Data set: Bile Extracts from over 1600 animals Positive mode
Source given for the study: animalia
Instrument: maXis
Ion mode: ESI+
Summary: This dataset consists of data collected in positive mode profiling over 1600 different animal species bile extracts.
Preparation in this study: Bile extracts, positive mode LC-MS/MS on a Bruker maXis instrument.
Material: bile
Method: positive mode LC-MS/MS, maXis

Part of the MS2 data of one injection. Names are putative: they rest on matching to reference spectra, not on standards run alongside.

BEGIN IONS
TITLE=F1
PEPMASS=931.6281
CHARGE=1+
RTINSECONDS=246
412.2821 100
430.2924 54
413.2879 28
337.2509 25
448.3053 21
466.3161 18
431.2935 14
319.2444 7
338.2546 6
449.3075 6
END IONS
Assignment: Ion formula C52H87N2O12+; adduct and structure open. Likely class: Steroids and steroid derivatives.
Annotated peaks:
- 319.2444 C24H31+
Chance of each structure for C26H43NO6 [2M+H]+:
- glycocholic acid, CC(CCC(=O)NCC(=O)O)C1CCC2C3C(O)CC4CC(O)CCC4(C)C3CC(O)C12C, p=30%
- not listed, p=70%

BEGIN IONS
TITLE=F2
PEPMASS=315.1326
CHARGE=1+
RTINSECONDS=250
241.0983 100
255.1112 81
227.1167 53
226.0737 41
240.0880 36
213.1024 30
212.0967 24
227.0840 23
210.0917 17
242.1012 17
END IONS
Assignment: Ion C17H19N2O4+, likely [M+H]+ of C17H18N2O4; structure open.
Annotated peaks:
- 210.0917 C14H12NO+
- 213.1024 C13H13N2O+
- 227.0840 C13H11N2O2+
- 241.0983 C14H13N2O2+
- 255.1112 C15H15N2O2+

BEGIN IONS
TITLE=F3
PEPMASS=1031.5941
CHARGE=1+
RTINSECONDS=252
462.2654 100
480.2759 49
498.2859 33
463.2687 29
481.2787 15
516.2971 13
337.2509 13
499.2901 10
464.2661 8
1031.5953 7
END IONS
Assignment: Ion formula C52H91N2O14S2+; adduct and structure open. Likely class: Steroids and steroid derivatives.
Chance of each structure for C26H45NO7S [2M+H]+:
- Taurocholic acid, CC(CCC(=O)NCCS(=O)(=O)O)C1CCC2C3C(O)CC4CC(O)CCC4(C)C3CC(O)C12C, p=30%
- CC1CC(O)CC2CC(O)C3C(CC(O)C4(C)C(C(C)CCC(=O)NCCS(=O)(=O)O)CCC34)C12, p=3%
- not listed, p=67%

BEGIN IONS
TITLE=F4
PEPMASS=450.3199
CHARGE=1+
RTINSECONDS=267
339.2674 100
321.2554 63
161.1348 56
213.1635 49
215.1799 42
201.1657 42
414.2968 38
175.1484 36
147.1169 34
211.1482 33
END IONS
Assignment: glycodeoxycholic acid, CC(CCC(=O)NCC(=O)O)C1CCC2C3CCC4CC(O)CCC4(C)C3CC(O)C12C or a close isomer (C26H43NO5, [M+H]+).
Annotated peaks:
- 147.1169 C11H15+
- 175.1484 C13H19+
- 201.1657 C15H21+
- 211.1482 C16H19+
- 213.1635 C16H21+
- 215.1799 C16H23+
- 321.2554 C24H33+
- 339.2674 C24H35O+
Chance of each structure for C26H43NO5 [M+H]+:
- glycodeoxycholic acid, CC(CCC(=O)NCC(=O)O)C1CCC2C3CCC4CC(O)CCC4(C)C3CC(O)C12C, p=44%
- not listed, p=56%

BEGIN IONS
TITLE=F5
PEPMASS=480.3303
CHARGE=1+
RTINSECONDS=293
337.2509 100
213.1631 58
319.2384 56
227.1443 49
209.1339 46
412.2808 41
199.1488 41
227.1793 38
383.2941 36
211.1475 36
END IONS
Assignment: [M+H]+ of C27H45NO6. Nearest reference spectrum Ala-CA, CC(NC(=O)CCC(C)C1CCC2C3C(O)CC4CC(O)CCC4(C)C3CC(O)C12C)C(=O)O; the fit is partial, so an isomer is as likely.
Annotated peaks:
- 199.1488 C15H19+
- 209.1339 C16H17+
- 211.1475 C16H19+
- 213.1631 C16H21+
- 227.1443 C16H19O+
- 227.1793 C17H23+
- 337.2509 C24H33O+

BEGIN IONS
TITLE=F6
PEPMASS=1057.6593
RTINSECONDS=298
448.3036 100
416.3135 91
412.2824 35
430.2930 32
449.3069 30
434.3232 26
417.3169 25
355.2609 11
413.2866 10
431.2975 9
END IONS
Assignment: No annotation.

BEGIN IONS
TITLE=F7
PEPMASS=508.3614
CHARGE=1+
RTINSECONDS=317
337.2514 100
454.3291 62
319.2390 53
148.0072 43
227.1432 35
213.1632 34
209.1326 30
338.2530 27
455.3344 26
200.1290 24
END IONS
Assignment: [M+H]+ of C29H49NO6. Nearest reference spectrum Val-CA, CC(C)C(NC(=O)CCC(C)C1CCC2C3C(O)CC4CC(O)CCC4(C)C3CC(O)C12C)C(=O)O; the fit is partial, so an isomer is as likely.
Annotated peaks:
- 200.1290 C10H18NO3+
- 209.1326 C16H17+
- 213.1632 C16H21+
- 227.1432 C16H19O+

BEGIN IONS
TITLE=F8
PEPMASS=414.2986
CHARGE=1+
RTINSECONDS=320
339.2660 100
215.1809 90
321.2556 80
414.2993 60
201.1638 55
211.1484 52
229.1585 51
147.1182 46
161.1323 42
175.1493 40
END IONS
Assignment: Ion formula C26H40NO3+; adduct and structure open. Likely class: Steroids and steroid derivatives.
Annotated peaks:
- 147.1182 C11H15+
- 161.1323 C12H17+
- 175.1493 C13H19+
- 201.1638 C15H21+
- 211.1484 C16H19+
- 215.1809 C16H23+
- 229.1585 C16H21O+
- 321.2556 C24H33+
- 339.2660 C24H35O+
- 414.2993 C26H40NO3+ (precursor)

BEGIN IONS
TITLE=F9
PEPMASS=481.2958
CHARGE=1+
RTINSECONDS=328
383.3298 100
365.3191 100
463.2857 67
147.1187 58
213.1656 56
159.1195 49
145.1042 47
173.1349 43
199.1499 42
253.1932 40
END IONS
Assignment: Ion C27H45O5S+, likely [M+H-2H2O]+ of C27H48O7S; structure open. Likely class: Steroids and steroid derivatives.
Annotated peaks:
- 145.1042 C8H17S+
- 147.1187 C11H15+
- 159.1195 C9H19S+
- 199.1499 C15H19+
- 253.1932 C19H25+
- 383.3298 C27H43O+
- 463.2857 C27H43O4S+
Chance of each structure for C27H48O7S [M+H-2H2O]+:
- CC(CCCC(C)C1CCC2C3C(O)CC4CC(O)CCC4(C)C3CC(O)C12C)COS(=O)(=O)O (in silico), p=10%
- not listed, p=90%

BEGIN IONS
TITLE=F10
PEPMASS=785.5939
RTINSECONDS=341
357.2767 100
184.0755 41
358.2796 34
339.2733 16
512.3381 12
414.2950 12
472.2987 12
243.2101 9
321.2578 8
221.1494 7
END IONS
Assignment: Unassigned.

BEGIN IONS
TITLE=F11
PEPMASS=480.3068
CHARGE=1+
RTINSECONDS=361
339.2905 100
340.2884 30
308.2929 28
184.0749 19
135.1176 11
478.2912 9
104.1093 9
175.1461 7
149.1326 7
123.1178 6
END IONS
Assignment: Ion formula C23H47NO7P+; adduct and structure open. Likely class: Glycerophospholipids.
Annotated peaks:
- 123.1178 C9H15+
- 135.1176 C10H15+
- 149.1326 C11H17+
- 308.2929 C20H38NO+
- 339.2905 C21H39O3+
- 340.2884 C20H38NO3+

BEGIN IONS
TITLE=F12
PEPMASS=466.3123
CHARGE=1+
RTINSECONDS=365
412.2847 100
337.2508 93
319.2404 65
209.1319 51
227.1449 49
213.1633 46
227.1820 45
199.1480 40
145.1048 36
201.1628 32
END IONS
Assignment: Formula C26H43NO6, ion [M+H]+. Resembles glycocholic acid (CC(CCC(=O)NCC(=O)O)C1CCC2C3C(O)CC4CC(O)CCC4(C)C3CC(O)C12C) but not peak for peak; possibly an isomer.
Annotated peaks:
- 199.1480 C15H19+
- 201.1628 C15H21+
- 209.1319 C16H17+
- 213.1633 C16H21+
- 227.1449 C16H19O+
- 227.1820 C17H23+
- 319.2404 C24H31+
- 337.2508 C24H33O+
- 412.2847 C26H38NO3+

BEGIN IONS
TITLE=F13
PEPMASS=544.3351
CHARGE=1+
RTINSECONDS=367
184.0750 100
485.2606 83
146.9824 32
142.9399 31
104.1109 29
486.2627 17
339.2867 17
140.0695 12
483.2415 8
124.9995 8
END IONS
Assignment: Ion formula C26H52NNaO7P+; adduct and structure open. Likely class: Glycerophospholipids.
Annotated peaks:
- 146.9824 C2H5NaO4P+
- 339.2867 C19H40NaO3+
- 485.2606 C23H43NaO7P+

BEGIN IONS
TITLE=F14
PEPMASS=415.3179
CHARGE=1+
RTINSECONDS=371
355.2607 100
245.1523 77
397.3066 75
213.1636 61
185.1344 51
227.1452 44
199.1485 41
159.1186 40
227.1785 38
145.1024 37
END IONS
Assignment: Ion formula C27H43O3+; adduct and structure open. Likely class: Steroids and steroid derivatives.
Annotated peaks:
- 145.1024 C11H13+
- 159.1186 C12H15+
- 185.1344 C14H17+
- 199.1485 C15H19+
- 213.1636 C16H21+
- 227.1452 C16H19O+
- 227.1785 C17H23+
- 245.1523 C16H21O2+
- 355.2607 C24H35O2+

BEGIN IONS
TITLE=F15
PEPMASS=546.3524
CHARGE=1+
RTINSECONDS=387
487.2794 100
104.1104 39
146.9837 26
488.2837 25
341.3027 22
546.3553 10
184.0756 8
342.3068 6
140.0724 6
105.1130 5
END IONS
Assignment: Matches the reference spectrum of LPC 18:0: C26H54NO7P, ion [M+Na]+. Class: lysophosphatidylcholine.
Annotated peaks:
- 341.3027 C21H41O3+
- 487.2794 C23H45NaO7P+
- 546.3553 C26H54NNaO7P+ (precursor)

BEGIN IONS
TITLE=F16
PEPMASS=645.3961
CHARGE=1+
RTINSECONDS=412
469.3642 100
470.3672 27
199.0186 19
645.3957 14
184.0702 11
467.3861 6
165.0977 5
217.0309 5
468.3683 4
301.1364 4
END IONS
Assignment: Ion C35H58NaO9+, likely [M+Na]+ of C35H58O9; structure open.
Annotated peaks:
- 469.3642 C29H50NaO3+
- 645.3957 C35H58NaO9+ (precursor)

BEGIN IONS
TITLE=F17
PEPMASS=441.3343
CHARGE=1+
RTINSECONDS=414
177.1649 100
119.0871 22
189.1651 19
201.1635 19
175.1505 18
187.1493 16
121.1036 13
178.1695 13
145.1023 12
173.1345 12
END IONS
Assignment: Ion formula C29H45O3+; adduct and structure open.
Annotated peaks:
- 119.0871 C9H11+
- 145.1023 C11H13+
- 173.1345 C13H17+
- 175.1505 C13H19+
- 177.1649 C13H21+
- 187.1493 C14H19+
- 189.1651 C14H21+
- 201.1635 C15H21+

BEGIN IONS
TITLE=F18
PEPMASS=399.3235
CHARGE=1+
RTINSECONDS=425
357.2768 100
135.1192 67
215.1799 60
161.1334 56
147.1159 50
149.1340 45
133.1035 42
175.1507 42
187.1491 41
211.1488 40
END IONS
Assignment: Ion formula C27H43O2+; adduct and structure open. Likely class: Steroids and steroid derivatives.
Annotated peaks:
- 147.1159 C11H15+
- 149.1340 C11H17+
- 161.1334 C12H17+
- 175.1507 C13H19+
- 187.1491 C14H19+
- 211.1488 C16H19+
- 215.1799 C16H23+
- 357.2768 C24H37O2+

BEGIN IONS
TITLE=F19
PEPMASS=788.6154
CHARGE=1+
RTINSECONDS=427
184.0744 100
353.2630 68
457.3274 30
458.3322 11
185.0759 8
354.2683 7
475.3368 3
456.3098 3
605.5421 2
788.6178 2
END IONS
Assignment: phosphatidylcholine; PC 36:1; C44H86NO8P; [M+H]+. Only the total of carbons and double bonds is known.
Annotated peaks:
- 457.3274 C22H50O7P+
- 788.6178 C44H87NO8P+ (precursor)

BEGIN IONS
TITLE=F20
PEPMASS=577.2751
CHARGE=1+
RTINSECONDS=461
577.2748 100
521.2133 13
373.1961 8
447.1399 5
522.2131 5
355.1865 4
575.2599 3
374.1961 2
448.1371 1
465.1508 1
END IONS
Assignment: Ion C32H42NaO8+, likely [M+Na]+ of C32H42O8; structure open.
Annotated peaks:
- 355.1865 C20H28NaO4+
- 447.1399 C24H24NaO7+
- 465.1508 C24H26NaO8+
- 521.2133 C28H34NaO8+
- 577.2748 C32H42NaO8+ (precursor)

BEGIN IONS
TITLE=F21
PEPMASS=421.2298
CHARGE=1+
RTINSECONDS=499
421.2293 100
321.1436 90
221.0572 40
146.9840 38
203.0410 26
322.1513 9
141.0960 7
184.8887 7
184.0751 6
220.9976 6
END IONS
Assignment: Ion C18H39NaO7P+, likely [M+Na]+ of C18H39O7P; structure open. Likely class: Organic phosphoric acids and derivatives.
Annotated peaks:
- 321.1436 C12H27NaO6P+
- 421.2293 C18H39NaO7P+ (precursor)
Chance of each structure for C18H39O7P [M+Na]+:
- Tri(butoxyethyl)phosphate, CCCCOCCOP(=O)(OCCOCCCC)OCCOCCCC, p=17%
- not listed, p=83%

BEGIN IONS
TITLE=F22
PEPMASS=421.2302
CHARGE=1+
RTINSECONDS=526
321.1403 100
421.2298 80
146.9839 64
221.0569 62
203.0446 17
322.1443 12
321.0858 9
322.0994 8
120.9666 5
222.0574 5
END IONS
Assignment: [M+Na]+, C18H39O7P, CCCCOCCOP(=O)(OCCOCCCC)OCCOCCCC, Tri(butoxyethyl)phosphate [level 2].
Annotated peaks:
- 203.0446 C6H13NaO4P+
- 421.2298 C18H39NaO7P+ (precursor)

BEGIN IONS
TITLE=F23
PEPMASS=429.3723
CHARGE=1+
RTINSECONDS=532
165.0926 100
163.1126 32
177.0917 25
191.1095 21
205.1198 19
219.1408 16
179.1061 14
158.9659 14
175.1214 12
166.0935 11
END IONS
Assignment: Ion formula C29H49O2+; adduct and structure open. Likely class: Prenol lipids.
Annotated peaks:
- 163.1126 C11H15O+
- 165.0926 C10H13O2+
- 177.0917 C11H13O2+
- 179.1061 C11H15O2+
- 191.1095 C12H15O2+
- 219.1408 C14H19O2+
Chance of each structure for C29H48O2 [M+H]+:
- Cc1c(C)c2c(c(C)c1O)CCC(C)(C=CCC(C)CCCC(C)CCCC(C)C)O2, p=30%
- C=C(C)C(CCC(C)CCCC(C)C)CCC1(C)CCc2c(C)c(O)c(C)c(C)c2O1, p=5%
- CC(=CCC1=C(C)C(=O)C(C)=C(C)C1=O)CCCC(C)CCCC(C)CCCC(C)C, p=4%
- not listed, p=61%

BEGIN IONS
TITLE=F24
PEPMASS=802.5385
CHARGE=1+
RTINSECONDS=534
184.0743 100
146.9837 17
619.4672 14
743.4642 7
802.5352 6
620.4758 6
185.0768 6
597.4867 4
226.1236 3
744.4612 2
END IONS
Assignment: Ion formula C44H78NNaO8P+; adduct and structure open.
Annotated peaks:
- 743.4642 C41H69NaO8P+

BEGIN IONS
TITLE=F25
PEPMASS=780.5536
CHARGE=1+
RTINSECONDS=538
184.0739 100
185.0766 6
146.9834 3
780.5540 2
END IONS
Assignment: Ion C44H79NO8P+, likely [M+H]+ of C44H78NO8P; structure open. Likely class: Glycerophospholipids.
Annotated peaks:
- 184.0739 C5H15NO4P+
- 780.5540 C44H79NO8P+ (precursor)

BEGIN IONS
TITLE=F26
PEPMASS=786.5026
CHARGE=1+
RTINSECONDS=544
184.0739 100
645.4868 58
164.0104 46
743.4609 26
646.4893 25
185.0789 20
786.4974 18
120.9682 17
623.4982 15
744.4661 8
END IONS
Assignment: Ion formula C43H74NNaO8P+; adduct and structure open. Likely class: Glycerophospholipids.
Annotated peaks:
- 120.9682 C2H2O4P+
- 645.4868 C41H66NaO4+
- 743.4609 C41H69NaO8P+

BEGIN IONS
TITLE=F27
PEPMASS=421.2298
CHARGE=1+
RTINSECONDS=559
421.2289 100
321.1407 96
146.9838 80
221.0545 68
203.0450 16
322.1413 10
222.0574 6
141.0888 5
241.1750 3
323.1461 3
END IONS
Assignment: [M+Na]+, C18H39O7P, CCCCOCCOP(=O)(OCCOCCCC)OCCOCCCC, Tri(butoxyethyl)phosphate [level 2]. Belongs to Organic acids and derivatives > Organic phosphoric acids and derivatives.
Annotated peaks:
- 141.0888 C6H14NaO2+
- 203.0450 C6H13NaO4P+

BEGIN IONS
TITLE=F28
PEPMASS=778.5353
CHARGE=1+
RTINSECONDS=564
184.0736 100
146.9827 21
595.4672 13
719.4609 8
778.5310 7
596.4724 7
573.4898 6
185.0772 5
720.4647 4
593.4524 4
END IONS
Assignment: [M+H]+ of PC 36:6, C44H76NO8P.
Annotated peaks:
- 184.0736 C5H15NO4P+
- 573.4898 C37H65O4+
- 719.4609 C41H68O8P+

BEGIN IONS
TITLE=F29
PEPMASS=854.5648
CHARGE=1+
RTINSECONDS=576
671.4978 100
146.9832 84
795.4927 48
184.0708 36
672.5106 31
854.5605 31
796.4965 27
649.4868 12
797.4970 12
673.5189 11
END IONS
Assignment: Ion C48H82NNaO8P+, likely [M+Na]+ of C48H82NO8P; structure open.
Annotated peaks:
- 795.4927 C45H73NaO8P+
- 796.4965 C44H72NNaO8P+
- 854.5605 C48H82NNaO8P+ (precursor)

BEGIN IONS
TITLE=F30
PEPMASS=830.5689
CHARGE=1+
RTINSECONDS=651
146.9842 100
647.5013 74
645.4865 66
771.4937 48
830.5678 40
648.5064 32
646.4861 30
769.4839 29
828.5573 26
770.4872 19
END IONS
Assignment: [M+Na]+ of PC 38:5, C46H82NO8P.
Annotated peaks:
- 146.9842 C4H4O4P+
- 771.4937 C43H73NaO8P+
- 830.5678 C46H82NNaO8P+ (precursor)

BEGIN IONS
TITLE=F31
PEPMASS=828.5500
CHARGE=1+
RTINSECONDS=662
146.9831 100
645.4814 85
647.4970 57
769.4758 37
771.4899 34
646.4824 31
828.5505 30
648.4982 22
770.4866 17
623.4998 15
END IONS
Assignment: Ion formula C46H80NNaO8P+; adduct and structure open. Likely class: Glycerophospholipids.
Annotated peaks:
- 769.4758 C43H71NaO8P+
- 771.4899 C43H73NaO8P+
- 828.5505 C46H80NNaO8P+ (precursor)

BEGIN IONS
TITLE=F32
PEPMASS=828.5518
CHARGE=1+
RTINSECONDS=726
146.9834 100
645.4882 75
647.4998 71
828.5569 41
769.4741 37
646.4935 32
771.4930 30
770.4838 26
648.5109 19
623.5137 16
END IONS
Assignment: Ion formula C46H80NNaO8P+; adduct and structure open. Likely class: Glycerophospholipids.
Annotated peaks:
- 769.4741 C43H71NaO8P+
- 770.4838 C42H70NNaO8P+
- 771.4930 C43H73NaO8P+
- 828.5569 C46H80NNaO8P+ (precursor)

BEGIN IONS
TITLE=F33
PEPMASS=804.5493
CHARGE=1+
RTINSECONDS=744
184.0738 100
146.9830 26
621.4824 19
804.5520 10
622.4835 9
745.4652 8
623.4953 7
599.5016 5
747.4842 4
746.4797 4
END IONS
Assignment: Ion formula C44H80NNaO8P+; adduct and structure open. Likely class: Glycerophospholipids.
Annotated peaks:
- 746.4797 C40H70NNaO8P+
- 804.5520 C44H80NNaO8P+ (precursor)
